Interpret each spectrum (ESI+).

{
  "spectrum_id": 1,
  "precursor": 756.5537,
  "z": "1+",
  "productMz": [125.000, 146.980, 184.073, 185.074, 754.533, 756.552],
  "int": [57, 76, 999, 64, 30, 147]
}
Ion C42H79NO8P+, likely [M+H]+ of C42H78NO8P; structure open. Eluted at 10.4 min.

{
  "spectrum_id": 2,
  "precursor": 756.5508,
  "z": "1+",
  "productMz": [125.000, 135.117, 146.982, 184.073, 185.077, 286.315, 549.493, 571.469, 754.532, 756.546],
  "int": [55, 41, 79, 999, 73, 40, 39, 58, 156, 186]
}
Main product ions: 571.469 C37H63O4+, 135.117 C10H15+, 125.000 C2H6O4P+. Ion C42H79NO8P+, likely [M+H]+ of C42H78NO8P; structure open. Class: Glycerophospholipids. Eluted at 10.5 min.

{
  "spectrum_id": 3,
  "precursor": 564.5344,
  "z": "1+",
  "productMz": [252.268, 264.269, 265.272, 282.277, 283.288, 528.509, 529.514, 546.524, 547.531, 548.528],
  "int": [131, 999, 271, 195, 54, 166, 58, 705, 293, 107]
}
Main product ions: 546.524 C36H68NO2+, 264.269 C18H34N+, 252.268 C17H34N+. Fragments are those of a ceramide. Mass fits Cer 18:1;O2/18:1, C36H69NO3, as [M+H]+. Double-bond positions are not determined. Eluted at 10.5 min.

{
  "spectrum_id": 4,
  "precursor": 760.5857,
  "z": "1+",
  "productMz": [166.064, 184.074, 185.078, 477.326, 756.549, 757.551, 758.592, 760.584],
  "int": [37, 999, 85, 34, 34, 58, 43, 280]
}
Lipid: PC 34:1 (C42H82NO8P, [M+H]+). Sum composition; the individual chains are not resolved. Eluted at 10.7 min.

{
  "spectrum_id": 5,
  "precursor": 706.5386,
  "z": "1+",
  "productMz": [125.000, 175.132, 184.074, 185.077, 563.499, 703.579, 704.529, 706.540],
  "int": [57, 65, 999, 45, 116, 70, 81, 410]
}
Assigned ions: 563.499 C36H67O4+, 175.132 C9H19O3+, 125.000 C2H6O4P+. Lipid: PC 30:0 (C38H76NO8P, [M+H]+). Only the total of carbons and double bonds is known. Eluted at 10.8 min.

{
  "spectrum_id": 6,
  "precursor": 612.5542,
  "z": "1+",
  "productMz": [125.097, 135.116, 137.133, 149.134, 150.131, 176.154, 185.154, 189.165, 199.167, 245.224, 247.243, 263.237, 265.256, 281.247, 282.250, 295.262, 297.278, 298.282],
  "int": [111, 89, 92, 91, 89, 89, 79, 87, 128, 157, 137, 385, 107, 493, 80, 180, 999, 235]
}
Assigned ions: 297.278 C19H37O2+, 281.247 C18H33O2+, 263.237 C18H31O+. Ion C37H74NO5+, likely [M+NH4]+ of C37H70O5; structure open. Class: Fatty Acyls. Eluted at 10.8 min.

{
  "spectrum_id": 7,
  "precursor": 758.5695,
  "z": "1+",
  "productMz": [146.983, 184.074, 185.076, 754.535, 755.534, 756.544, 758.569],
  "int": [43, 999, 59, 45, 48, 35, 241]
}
Lipid PC 34:2 (C42H80NO8P, [M+H]+); chains and positions are not fixed. Eluted at 10.9 min.

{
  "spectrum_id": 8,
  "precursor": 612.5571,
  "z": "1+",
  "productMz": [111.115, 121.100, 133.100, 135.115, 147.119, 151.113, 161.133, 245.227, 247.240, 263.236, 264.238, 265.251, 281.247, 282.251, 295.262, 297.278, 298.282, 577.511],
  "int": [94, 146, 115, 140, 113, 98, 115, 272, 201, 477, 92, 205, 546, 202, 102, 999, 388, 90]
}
Main product ions: 297.278 C19H37O2+, 281.247 C18H33O2+. Ion C37H74NO5+, likely [M+NH4]+ of C37H70O5; structure open. Class: Fatty Acyls. Eluted at 10.9 min.

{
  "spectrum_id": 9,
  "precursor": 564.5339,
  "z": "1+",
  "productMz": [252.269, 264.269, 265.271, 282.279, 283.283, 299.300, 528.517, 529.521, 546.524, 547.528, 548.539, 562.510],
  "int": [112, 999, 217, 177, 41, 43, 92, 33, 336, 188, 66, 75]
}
Fragment formulas: 546.524 C36H68NO2+, 282.279 C18H36NO+, 264.269 C18H34N+, 252.269 C17H34N+. Fragments are those of a ceramide. Mass fits Cer 18:1;O2/18:1, C36H69NO3, as [M+H]+. Eluted at 11.0 min.

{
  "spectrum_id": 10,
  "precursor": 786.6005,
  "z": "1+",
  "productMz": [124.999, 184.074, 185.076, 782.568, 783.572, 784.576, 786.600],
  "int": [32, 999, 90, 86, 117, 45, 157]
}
[M+H]+ of PC 36:2, C44H84NO8P (rule-based lipid annotation). Sum composition; the individual chains are not resolved. Eluted at 11.0 min.

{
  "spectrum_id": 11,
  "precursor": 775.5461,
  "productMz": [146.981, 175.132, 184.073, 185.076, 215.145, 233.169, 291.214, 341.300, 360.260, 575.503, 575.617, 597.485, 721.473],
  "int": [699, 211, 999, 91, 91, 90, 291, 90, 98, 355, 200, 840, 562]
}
Unknown. Eluted at 11.2 min.

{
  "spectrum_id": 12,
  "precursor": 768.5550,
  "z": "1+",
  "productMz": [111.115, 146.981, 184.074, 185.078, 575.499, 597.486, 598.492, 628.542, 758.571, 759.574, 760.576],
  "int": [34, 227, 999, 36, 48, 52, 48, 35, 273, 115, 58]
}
Main product ions: 598.492 C35H69NO4P+, 575.499 C37H67O4+. Ion C43H79NO8P+, likely [M+H]+ of C43H78NO8P; structure open. Class: Glycerophospholipids. Eluted at 11.3 min.

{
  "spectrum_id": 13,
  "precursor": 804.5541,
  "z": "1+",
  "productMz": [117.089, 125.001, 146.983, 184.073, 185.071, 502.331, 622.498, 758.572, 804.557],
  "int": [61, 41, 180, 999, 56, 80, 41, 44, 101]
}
Main product ions: 502.331 C26H49NO6P+, 125.001 C2H6O4P+. Lipid PC 38:7 (C46H78NO8P, [M+H]+); chains and positions are not fixed. Eluted at 11.4 min.

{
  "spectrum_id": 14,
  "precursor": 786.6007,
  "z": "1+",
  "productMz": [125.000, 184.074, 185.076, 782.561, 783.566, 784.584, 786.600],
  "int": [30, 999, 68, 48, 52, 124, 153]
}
[M+H]+ of PC 36:2, C44H84NO8P (rule-based lipid annotation). Eluted at 11.6 min.

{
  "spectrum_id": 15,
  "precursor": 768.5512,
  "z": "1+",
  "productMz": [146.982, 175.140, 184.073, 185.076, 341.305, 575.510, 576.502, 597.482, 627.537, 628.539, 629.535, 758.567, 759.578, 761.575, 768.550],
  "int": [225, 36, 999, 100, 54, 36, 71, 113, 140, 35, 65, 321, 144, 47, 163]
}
Peaks explained: 627.537 C41H71O4+, 597.482 C32H70O7P+, 341.305 C21H41O3+. The ion is C43H79NO8P+. Class: Glycerophospholipids. Eluted at 11.7 min.

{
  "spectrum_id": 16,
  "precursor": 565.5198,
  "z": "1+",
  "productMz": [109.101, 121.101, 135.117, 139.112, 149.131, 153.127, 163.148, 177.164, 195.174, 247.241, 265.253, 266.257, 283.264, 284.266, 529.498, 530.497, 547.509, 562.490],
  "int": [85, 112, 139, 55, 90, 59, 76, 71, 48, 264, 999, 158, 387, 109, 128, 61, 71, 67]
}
Peaks explained: 529.498 C36H65O2+, 283.264 C18H35O2+, 265.253 C18H33O+, 247.241 C18H31+, 135.117 C10H15+, 121.101 C9H13+. The ion is C36H69O4+. Eluted at 11.9 min.

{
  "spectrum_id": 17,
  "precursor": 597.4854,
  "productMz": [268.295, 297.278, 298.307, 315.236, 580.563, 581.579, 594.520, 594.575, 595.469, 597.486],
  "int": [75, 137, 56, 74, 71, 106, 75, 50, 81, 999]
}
No confident match or formula. Eluted at 12.0 min.

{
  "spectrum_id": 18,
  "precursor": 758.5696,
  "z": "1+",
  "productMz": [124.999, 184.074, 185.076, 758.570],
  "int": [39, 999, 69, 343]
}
Lipid PC 34:2 (C42H80NO8P, [M+H]+); chains and positions are not fixed. Eluted at 12.1 min.

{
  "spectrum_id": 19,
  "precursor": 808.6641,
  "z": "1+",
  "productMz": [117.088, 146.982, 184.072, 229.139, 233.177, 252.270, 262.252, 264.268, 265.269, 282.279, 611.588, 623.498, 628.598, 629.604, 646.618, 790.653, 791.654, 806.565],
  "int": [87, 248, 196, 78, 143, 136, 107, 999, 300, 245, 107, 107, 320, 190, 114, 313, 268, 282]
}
Fragments: 790.653 C48H88NO7+, 282.279 C18H36NO+, 264.268 C18H34N+, 252.270 C17H34N+. Head-group and chain ions give hexosylceramide: HexCer 18:1;O2/24:2, C48H89NO8, [M+H]+. Double-bond positions are not determined. Eluted at 12.1 min.

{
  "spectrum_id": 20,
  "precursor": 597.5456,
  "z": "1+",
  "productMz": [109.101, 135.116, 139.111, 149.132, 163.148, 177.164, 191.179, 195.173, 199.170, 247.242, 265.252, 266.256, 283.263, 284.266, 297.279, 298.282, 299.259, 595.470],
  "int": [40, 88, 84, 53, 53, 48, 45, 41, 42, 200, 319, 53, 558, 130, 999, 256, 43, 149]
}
Fragment formulas: 297.279 C19H37O2+, 283.263 C18H35O2+, 265.252 C18H33O+, 247.242 C18H31+, 139.111 C9H15O+, 135.116 C10H15+. Ion C37H73O5+, likely [M+H]+ of C37H72O5; structure open. Eluted at 12.5 min.
Candidates for C37H72O5 [M+H]+, with the chance of each: (18-methoxy-18-oxooctadecan-7-yl) 12-hydroxyoctadecanoate, CCCCCCC(O)CCCCCCCCCCC(=O)OC(CCCCCC)CCCCCCCCCCC(=O)OC: 0.10 | CCCCCCCCC(CCCCCCCCC(=O)OC)OC(=O)CCCCCCCCCCC(O)CCCCCC (in silico): 0.03 | none of these: 0.87

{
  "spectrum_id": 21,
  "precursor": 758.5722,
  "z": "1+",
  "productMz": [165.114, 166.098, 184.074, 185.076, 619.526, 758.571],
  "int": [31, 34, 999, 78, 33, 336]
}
Fragments are those of a phosphatidylcholine. Mass fits PC 34:2, C42H80NO8P, as [M+H]+. Eluted at 12.6 min.

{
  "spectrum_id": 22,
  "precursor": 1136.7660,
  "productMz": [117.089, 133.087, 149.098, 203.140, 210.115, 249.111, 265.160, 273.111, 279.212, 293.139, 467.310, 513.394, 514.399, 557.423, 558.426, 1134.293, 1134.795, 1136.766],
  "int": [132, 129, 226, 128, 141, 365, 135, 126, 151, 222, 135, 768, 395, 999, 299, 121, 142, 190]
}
No confident match or formula. Eluted at 13.0 min.

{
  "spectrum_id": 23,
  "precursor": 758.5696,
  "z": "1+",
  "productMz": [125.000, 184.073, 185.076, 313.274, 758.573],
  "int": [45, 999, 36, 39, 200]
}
[M+H]+ of PC 34:2, C42H80NO8P (rule-based lipid annotation). Eluted at 13.1 min.

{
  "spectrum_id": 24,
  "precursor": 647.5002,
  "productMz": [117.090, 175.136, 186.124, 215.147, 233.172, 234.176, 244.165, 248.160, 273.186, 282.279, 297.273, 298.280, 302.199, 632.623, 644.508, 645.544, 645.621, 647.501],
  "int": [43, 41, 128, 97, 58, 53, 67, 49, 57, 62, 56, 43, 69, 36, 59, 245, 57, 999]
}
Unassigned. Eluted at 13.3 min.

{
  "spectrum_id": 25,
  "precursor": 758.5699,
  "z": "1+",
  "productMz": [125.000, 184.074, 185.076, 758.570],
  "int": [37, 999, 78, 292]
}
Lipid PC 34:2 (C42H80NO8P, [M+H]+); chains and positions are not fixed. Eluted at 13.6 min.

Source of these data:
Mass spectrometer: maXis
Study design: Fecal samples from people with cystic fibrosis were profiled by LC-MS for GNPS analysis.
Sample metadata: run type: blank
Dataset: CF Fecal study
Repository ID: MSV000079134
